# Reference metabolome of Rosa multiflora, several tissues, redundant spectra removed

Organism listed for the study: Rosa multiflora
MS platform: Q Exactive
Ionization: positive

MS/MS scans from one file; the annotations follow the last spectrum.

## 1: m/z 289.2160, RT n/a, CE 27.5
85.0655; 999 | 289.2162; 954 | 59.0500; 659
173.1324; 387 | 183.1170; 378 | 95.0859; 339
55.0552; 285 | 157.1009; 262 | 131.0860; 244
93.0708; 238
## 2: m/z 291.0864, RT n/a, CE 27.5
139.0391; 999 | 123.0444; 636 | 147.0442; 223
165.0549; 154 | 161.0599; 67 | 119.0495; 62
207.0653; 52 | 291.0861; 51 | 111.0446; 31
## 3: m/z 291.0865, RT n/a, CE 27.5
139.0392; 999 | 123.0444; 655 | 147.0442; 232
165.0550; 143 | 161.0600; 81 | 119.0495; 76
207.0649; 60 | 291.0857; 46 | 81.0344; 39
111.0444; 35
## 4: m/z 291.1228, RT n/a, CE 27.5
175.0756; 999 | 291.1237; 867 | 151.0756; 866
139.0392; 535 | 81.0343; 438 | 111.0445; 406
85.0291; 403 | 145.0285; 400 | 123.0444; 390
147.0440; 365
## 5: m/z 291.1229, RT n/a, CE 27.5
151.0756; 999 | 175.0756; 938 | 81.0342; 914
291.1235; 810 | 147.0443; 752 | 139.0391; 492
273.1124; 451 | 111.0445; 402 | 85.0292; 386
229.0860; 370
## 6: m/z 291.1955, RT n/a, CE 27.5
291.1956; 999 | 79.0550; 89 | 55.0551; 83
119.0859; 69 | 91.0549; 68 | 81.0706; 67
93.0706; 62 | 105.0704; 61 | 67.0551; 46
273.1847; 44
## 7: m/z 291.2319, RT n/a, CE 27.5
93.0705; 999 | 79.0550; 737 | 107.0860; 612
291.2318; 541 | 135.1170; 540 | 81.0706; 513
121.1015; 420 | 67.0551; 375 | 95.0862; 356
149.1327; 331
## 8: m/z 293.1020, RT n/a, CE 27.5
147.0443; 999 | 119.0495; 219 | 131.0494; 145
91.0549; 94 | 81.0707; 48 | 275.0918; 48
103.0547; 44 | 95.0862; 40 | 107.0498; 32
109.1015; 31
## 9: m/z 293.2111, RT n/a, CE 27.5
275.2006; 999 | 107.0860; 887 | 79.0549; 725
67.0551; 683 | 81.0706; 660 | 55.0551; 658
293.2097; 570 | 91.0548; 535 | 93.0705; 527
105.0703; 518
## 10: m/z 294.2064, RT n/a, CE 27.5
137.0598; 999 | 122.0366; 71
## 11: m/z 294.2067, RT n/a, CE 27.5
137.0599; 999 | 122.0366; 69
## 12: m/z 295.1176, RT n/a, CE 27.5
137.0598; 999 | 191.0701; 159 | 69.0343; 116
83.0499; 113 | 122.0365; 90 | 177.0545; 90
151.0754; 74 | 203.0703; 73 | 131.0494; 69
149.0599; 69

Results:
1 (289.2160): Ion formula C19H29O2+; adduct and structure open. Confidence 1.00.
Peak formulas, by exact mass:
- 289.2162 precursor
- 173.1324 C13H17+
- 157.1009 C12H13+
- 131.0860 C10H11+
- 95.0859 C7H11+
- 93.0708 C7H9+
- 85.0655 C5H9O+
- 59.0500 C3H7O+
- 55.0552 C4H7+
2 (291.0864): [M+H]+ of epicatechin (C15H14O6); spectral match. Oc1cc(O)c2c(c1)OC(c1ccc(O)c(O)c1)C(O)C2 Ambiguous: 3`,4,4`,5,7-Pentahydroxyflavan (Oc1cc(O)c2c(c1)OC(c1ccc(O)c(O)c1)CC2O) fits too. Class: Phenylpropanoids and polyketides > Flavonoids.
Peak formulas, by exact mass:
- 291.0861 precursor
- 207.0653 C11H11O4+ (C4H4O2 lost)
- 165.0549 C9H9O3+
- 161.0599 C10H9O2+
- 147.0442 C9H7O2+
- 139.0391 C7H7O3+
- 123.0444 C7H7O2+
- 119.0495 C8H7O+
- 111.0446 C6H7O2+
3 (291.0865): [M+H]+ of epicatechin (C15H14O6); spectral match. Oc1cc(O)c2c(c1)OC(c1ccc(O)c(O)c1)C(O)C2 Ambiguous: 3`,4,4`,5,7-Pentahydroxyflavan (Oc1cc(O)c2c(c1)OC(c1ccc(O)c(O)c1)CC2O) fits too. Compound class: Phenylpropanoids and polyketides > Flavonoids.
Peak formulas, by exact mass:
- 291.0857 precursor
- 207.0649 C11H11O4+ (C4H4O2 lost)
- 165.0550 C9H9O3+
- 161.0600 C10H9O2+
- 147.0442 C9H7O2+
- 139.0392 C7H7O3+
- 123.0444 C7H7O2+
- 119.0495 C8H7O+
- 111.0444 C6H7O2+
4 (291.1228): Ion formula C16H19O5+; adduct and structure open.
Peak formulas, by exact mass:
- 291.1237 precursor
- 175.0756 C11H11O2+
- 151.0756 C9H11O2+
- 147.0440 C9H7O2+
- 145.0285 C9H5O2+
- 139.0392 C7H7O3+
- 123.0444 C7H7O2+
- 111.0445 C6H7O2+
- 85.0291 C4H5O2+
- 81.0343 C5H5O+
5 (291.1229): Ion formula C16H19O5+; adduct and structure open.
Peak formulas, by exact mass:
- 291.1235 precursor
- 273.1124 C16H17O4+ (H2O lost)
- 229.0860 C14H13O3+ (C2H6O2 lost)
- 175.0756 C11H11O2+
- 151.0756 C9H11O2+
- 147.0443 C9H7O2+
- 139.0391 C7H7O3+
- 111.0445 C6H7O2+
- 85.0292 C4H5O2+
- 81.0342 C5H5O+
6 (291.1955): Ion formula C18H27O3+; adduct and structure open.
Peak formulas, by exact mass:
- 291.1956 precursor
- 273.1847 C18H25O2+ (H2O lost)
- 119.0859 C9H11+
- 105.0704 C8H9+
- 93.0706 C7H9+
- 91.0549 C7H7+
- 81.0706 C6H9+
- 79.0550 C6H7+
- 67.0551 C5H7+
- 55.0551 C4H7+
7 (291.2319): Ion formula C19H31O2+; adduct and structure open. Class: Fatty Acyls. Confidence 1.00.
Peak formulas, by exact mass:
- 291.2318 precursor
- 149.1327 C11H17+
- 135.1170 C10H15+
- 121.1015 C9H13+
- 107.0860 C8H11+
- 95.0862 C7H11+
- 93.0705 C7H9+
- 81.0706 C6H9+
- 79.0550 C6H7+
- 67.0551 C5H7+
8 (293.1020): Ion formula C15H17O6+; adduct and structure open. Class: Cinnamic acids and derivatives.
Peak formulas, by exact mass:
- 275.0918 C15H15O5+ (H2O lost)
- 147.0443 C9H7O2+
- 131.0494 C9H7O+
- 119.0495 C8H7O+
- 103.0547 C8H7+
- 95.0862 C7H11+
- 91.0549 C7H7+
- 81.0707 C6H9+
9 (293.2111): C18H32O5, seen as [M+H-2H2O]+: FA 18:2;O3. Belongs to fatty acid.
Peak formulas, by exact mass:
- 293.2097 precursor
- 275.2006 C18H27O2+ (H2O lost)
- 107.0860 C8H11+
- 105.0703 C8H9+
- 93.0705 C7H9+
- 91.0548 C7H7+
- 81.0706 C6H9+
- 79.0549 C6H7+
- 67.0551 C5H7+
- 55.0551 C4H7+
10 (294.2064): Ion formula C17H28NO3+; adduct and structure open. Class: Phenols.
Peak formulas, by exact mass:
- 137.0598 C8H9O2+
11 (294.2067): Ion formula C17H28NO3+; adduct and structure open. Class: Phenols. Confidence 1.00.
Peak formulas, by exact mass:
- 137.0599 C8H9O2+
12 (295.1176): Ion formula C15H19O6+; adduct and structure open. Confidence 0.98.
Peak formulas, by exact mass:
- 203.0703 C12H11O3+ (C3H8O3 lost)
- 191.0701 C11H11O3+
- 177.0545 C10H9O3+
- 151.0754 C9H11O2+
- 149.0599 C9H9O2+
- 137.0598 C8H9O2+
- 131.0494 C9H7O+
- 83.0499 C5H7O+
- 69.0343 C4H5O+
